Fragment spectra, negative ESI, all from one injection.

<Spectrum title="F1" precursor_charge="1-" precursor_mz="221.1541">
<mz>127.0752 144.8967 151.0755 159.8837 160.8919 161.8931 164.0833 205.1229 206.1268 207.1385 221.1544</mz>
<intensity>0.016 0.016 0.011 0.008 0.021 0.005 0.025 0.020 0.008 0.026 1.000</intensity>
<assignment>"" "" "C9H11O2-" "" "" "" "C10H12O2-•" "C13H17O2-" "" "C13H19O2-" "C14H21O2- precursor"</assignment>
</Spectrum>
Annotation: The ion is C14H21O2-. May be an in-source fragment. Elutes at 0.7 min. Energy setting: 40.

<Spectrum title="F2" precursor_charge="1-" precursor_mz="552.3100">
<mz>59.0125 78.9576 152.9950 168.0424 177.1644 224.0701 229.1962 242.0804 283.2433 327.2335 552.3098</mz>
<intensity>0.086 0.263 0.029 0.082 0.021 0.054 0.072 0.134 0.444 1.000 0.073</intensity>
<assignment>"" "" "" "C4H11NO4P-" "" "C7H15NO5P-" "C17H25-" "C7H17NO6P-" "C21H31-" "C22H31O2-" "C29H47NO7P- precursor"</assignment>
</Spectrum>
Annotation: C29H47NO7P-; most likely C29H48NO7P as [M-H]-. No structure assigned. Likely class: Glycerophospholipids. Elutes at 0.9 min. Energy setting: 40.
Structure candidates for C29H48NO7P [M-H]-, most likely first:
- 0.13 CCC=CCC=CCC=CCC=CCC=CCC=CCCC(=O)OCC(O)COP(=O)(O)OCCN(C)C (in silico)
- 0.87 something else

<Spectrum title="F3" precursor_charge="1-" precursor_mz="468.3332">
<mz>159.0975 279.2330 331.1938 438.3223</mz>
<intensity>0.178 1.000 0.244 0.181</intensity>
<assignment>"" "C18H31O2-" "" "C25H44NO5-"</assignment>
</Spectrum>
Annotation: The ion is C26H46NO6-. Likely class: Fatty Acyls. Elutes at 1.0 min. Energy setting: 40.

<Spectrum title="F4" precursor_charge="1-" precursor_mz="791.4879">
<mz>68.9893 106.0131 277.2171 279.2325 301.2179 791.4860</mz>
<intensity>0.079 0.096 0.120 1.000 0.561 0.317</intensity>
<assignment>"" "" "C18H29O2-" "C18H31O2-" "C20H29O2-" "C44H72O10P- precursor"</assignment>
</Spectrum>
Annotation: C44H72O10P-; most likely C44H73O10P as [M-H]-. No structure assigned. Likely class: Glycerophospholipids. Elutes at 3.3 min. Energy setting: 40.

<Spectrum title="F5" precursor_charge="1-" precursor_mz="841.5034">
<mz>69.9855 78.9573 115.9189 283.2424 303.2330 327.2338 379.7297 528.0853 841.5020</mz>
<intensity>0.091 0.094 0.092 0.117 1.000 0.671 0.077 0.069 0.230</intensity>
<assignment>"" "" "" "C21H31-" "C20H31O2-" "C22H31O2-" "" "" "C48H74O10P- precursor"</assignment>
</Spectrum>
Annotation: The ion is C48H74O10P-. Likely class: Glycerophospholipids. Elutes at 3.5 min. Energy setting: 40.

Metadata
Species: Mus musculus
Instrument: Thermo Q Exactive Plus Orbitrap
Material: heart
Treatment: transverse aortic constriction
Time: 8 weeks post-surgery
Method: negative ion mode, reversed phase C18
Genotype: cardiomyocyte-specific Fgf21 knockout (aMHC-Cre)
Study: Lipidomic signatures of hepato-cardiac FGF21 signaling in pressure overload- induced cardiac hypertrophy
